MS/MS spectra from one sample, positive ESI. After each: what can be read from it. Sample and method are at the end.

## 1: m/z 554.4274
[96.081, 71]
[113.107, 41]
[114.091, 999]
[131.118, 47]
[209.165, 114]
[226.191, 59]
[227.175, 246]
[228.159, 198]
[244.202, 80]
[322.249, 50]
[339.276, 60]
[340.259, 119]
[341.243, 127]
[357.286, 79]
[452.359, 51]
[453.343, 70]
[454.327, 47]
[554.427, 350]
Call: C29H56N5O5+; most likely C29H55N5O5 as [M+H]+. No structure assigned. Estimated probability 0.98. Observed at 3.3 min.
Peak formulas, by exact mass: 96.081 C6H10N+; 113.107 C6H13N2+; 114.091 C6H12NO+; 131.118 C6H15N2O+; 209.165 C12H21N2O+; 226.191 C12H24N3O+; 227.175 C12H23N2O2+; 228.159 C12H22NO3+; 244.202 C12H26N3O2+; 322.249 C18H32N3O2+; 339.276 C18H35N4O2+; 340.259 C18H34N3O3+; 341.243 C18H33N2O4+; 357.286 C18H37N4O3+; 452.359 C24H46N5O3+; 453.343 C24H45N4O4+; 454.327 C24H44N3O5+; 554.427 C29H56N5O5+ (precursor)

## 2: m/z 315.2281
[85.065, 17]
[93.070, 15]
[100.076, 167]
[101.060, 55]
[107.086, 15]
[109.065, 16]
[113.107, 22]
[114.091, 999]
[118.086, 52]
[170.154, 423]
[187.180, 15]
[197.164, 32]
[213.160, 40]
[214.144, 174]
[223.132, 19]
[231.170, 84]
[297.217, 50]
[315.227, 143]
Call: C16H31N2O4+; most likely C16H30N2O4 as [M+H]+. No structure assigned. Estimated probability 0.95. Observed at 3.1 min.
Peak formulas, by exact mass: 100.076 C5H10NO+; 101.060 C5H9O2+; 114.091 C6H12NO+; 118.086 C5H12NO2+; 170.154 C10H20NO+; 213.160 C11H21N2O2+; 214.144 C11H20NO3+; 231.170 C11H23N2O3+; 297.217 C16H29N2O3+; 315.227 C16H31N2O4+ (precursor)

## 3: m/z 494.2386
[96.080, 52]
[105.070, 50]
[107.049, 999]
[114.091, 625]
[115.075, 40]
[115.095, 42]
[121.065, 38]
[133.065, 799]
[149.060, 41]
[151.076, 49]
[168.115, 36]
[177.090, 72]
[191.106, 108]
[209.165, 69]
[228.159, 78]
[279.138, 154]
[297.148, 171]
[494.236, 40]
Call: Composition C25H36NO9+; not identified further. Estimated probability 1.00. Observed at 3.3 min.
Peak formulas, by exact mass: 105.070 C8H9+; 107.049 C7H7O+; 133.065 C9H9O+; 149.060 C9H9O2+; 151.076 C9H11O2+; 177.090 C11H13O2+; 191.106 C12H15O2+; 228.159 C12H22NO3+; 297.148 C19H21O3+; 494.236 C25H36NO9+ (precursor)

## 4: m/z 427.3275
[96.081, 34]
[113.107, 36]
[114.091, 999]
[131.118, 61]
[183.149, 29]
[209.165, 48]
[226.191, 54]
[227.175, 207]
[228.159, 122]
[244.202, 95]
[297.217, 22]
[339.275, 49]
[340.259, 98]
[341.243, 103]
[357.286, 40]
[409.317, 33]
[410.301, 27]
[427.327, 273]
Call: C22H43N4O4+; most likely C22H42N4O4 as [M+H]+. No structure assigned. Estimated probability 0.82. Observed at 2.9 min.
Chance of each structure for C22H42N4O4 [M+H]+: 0.16 CCCC(=O)NCCCCCC(=O)NCCCCCC(=O)NCCCCCC(N)=O (in silico); 0.84 other
Peak formulas, by exact mass: 114.091 C6H12NO+; 131.118 C6H15N2O+; 209.165 C12H21N2O+; 226.191 C12H24N3O+; 227.175 C12H23N2O2+; 228.159 C12H22NO3+; 244.202 C12H26N3O2+; 339.275 C18H35N4O2+; 340.259 C18H34N3O3+; 341.243 C18H33N2O4+; 357.286 C18H37N4O3+; 427.327 C22H43N4O4+ (precursor)

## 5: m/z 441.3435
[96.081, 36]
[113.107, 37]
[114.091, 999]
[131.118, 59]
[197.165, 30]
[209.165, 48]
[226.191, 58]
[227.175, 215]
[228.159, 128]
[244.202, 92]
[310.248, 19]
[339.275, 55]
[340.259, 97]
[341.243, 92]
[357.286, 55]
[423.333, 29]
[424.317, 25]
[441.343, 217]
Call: Best ion formula, uncertain: C23H45N4O4+. Estimated probability 0.68. Observed at 3.2 min.
Peak formulas, by exact mass: 114.091 C6H12NO+; 131.118 C6H15N2O+; 209.165 C12H21N2O+; 226.191 C12H24N3O+; 227.175 C12H23N2O2+; 228.159 C12H22NO3+; 244.202 C12H26N3O2+; 339.275 C18H35N4O2+; 340.259 C18H34N3O3+; 341.243 C18H33N2O4+; 357.286 C18H37N4O3+; 441.343 C23H45N4O4+ (precursor)

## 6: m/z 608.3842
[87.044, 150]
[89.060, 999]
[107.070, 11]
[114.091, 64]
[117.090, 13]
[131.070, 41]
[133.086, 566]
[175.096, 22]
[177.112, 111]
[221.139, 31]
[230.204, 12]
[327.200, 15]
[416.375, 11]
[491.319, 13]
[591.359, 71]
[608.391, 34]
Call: Composition C26H58NO14+; not identified further. Estimated probability 0.99. Observed at 2.9 min.
Peak formulas, by exact mass: 87.044 C4H7O2+; 89.060 C4H9O2+; 131.070 C6H11O3+; 133.086 C6H13O3+; 177.112 C8H17O4+; 591.359 C26H55O14+; 608.391 C26H58NO14+ (precursor)

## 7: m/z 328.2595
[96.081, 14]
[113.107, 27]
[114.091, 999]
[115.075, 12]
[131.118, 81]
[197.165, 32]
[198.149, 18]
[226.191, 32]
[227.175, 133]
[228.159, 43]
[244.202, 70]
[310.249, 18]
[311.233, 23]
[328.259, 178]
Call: C17H34N3O3+; most likely C17H33N3O3 as [M+H]+. No structure assigned. Estimated probability 0.93. Observed at 3.0 min.
Chance of each structure for C17H33N3O3 [M+H]+: 0.15 CCCCC(=O)NCCCCCC(=O)NCCCCCC(N)=O (in silico); 0.85 other
Peak formulas, by exact mass: 114.091 C6H12NO+; 131.118 C6H15N2O+; 227.175 C12H23N2O2+; 228.159 C12H22NO3+; 244.202 C12H26N3O2+; 328.259 C17H34N3O3+ (precursor)

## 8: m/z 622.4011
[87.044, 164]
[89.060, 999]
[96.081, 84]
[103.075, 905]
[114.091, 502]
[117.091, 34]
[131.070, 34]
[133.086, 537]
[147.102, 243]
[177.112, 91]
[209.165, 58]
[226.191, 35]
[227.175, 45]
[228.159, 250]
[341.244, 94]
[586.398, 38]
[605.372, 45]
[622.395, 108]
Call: Composition C27H60NO14+; not identified further. Likely class: Organooxygen compounds. Estimated probability 0.99. Observed at 3.2 min.
Peak formulas, by exact mass: 87.044 C4H7O2+; 89.060 C4H9O2+; 103.075 C5H11O2+; 133.086 C6H13O3+; 147.102 C7H15O3+; 177.112 C8H17O4+; 228.159 C12H22NO3+; 605.372 C27H57O14+; 622.395 C27H60NO14+ (precursor)

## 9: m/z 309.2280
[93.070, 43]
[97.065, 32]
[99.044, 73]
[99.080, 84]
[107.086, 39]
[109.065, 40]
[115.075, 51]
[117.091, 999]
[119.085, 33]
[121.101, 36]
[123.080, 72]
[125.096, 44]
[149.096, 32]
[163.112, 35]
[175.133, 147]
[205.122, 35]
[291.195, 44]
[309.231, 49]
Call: C15H33O6+; most likely C15H32O6 as [M+H]+. No structure assigned. Estimated probability 0.98. Observed at 3.3 min.
Chance of each structure for C15H32O6 [M+H]+: 0.09 OCCCOCCCOCCCOCCCOCCCO; 0.05 PPG (5), CC(O)COC(C)COC(C)COC(C)COC(C)CO; 0.86 other
Peak formulas, by exact mass: 93.070 C7H9+; 99.044 C5H7O2+; 99.080 C6H11O+; 115.075 C6H11O2+; 117.091 C6H13O2+; 123.080 C8H11O+; 175.133 C9H19O3+

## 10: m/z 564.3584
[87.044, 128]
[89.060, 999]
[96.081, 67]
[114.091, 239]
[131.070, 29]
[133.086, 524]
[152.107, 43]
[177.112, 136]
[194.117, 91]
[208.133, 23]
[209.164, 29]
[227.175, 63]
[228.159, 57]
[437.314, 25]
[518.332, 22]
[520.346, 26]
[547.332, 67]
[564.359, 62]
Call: Composition C24H54NO13+; not identified further. Likely class: Organooxygen compounds. Estimated probability 1.00. Observed at 2.9 min.
Peak formulas, by exact mass: 87.044 C4H7O2+; 89.060 C4H9O2+; 133.086 C6H13O3+; 152.107 C9H14NO+; 177.112 C8H17O4+; 194.117 C11H16NO2+; 228.159 C12H22NO3+; 547.332 C24H51O13+; 564.359 C24H54NO13+ (precursor)

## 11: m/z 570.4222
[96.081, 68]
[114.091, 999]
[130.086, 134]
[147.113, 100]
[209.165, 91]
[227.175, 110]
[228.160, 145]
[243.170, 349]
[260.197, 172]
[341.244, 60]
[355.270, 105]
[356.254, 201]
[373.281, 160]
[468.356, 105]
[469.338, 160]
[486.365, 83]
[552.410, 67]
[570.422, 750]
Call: C29H56N5O6+; most likely C29H55N5O6 as [M+H]+. No structure assigned. Likely class: Carboxylic acids and derivatives. Estimated probability 0.98. Observed at 3.2 min.
Peak formulas, by exact mass: 96.081 C6H10N+; 114.091 C6H12NO+; 130.086 C6H12NO2+; 147.113 C6H15N2O2+; 209.165 C12H21N2O+; 227.175 C12H23N2O2+; 228.160 C12H22NO3+; 243.170 C12H23N2O3+; 260.197 C12H26N3O3+; 341.244 C18H33N2O4+; 355.270 C18H35N4O3+; 356.254 C18H34N3O4+; 373.281 C18H37N4O4+; 469.338 C24H45N4O5+; 486.365 C24H48N5O5+; 552.410 C29H54N5O5+; 570.422 C29H56N5O6+ (precursor)

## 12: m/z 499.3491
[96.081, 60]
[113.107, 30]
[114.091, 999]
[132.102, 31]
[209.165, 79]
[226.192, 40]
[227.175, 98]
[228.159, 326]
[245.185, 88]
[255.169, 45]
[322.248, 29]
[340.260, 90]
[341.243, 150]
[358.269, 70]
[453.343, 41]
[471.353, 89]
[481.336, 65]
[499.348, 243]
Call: C25H47N4O6+; most likely C25H46N4O6 as [M+H]+. No structure assigned. Likely class: Fatty Acyls. Estimated probability 0.94. Observed at 3.0 min.
Chance of each structure for C25H46N4O6 [M+H]+: 0.14 COC(=O)CCCCC(=O)NCCCCCC(=O)NCCCCCC(=O)NCCCCCC(N)=O (in silico); 0.86 other
Peak formulas, by exact mass: 96.081 C6H10N+; 114.091 C6H12NO+; 209.165 C12H21N2O+; 227.175 C12H23N2O2+; 228.159 C12H22NO3+; 245.185 C12H25N2O3+; 340.260 C18H34N3O3+; 341.243 C18H33N2O4+; 358.269 C18H36N3O4+; 453.343 C24H45N4O4+; 471.353 C24H47N4O5+; 499.348 C25H47N4O6+ (precursor)

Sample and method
Study organism: Homo sapiens
Acquired on: Q Exactive
Material: surface swab
Setting: house
Extract: ethanol
Title: Homechem LCMS data
MassIVE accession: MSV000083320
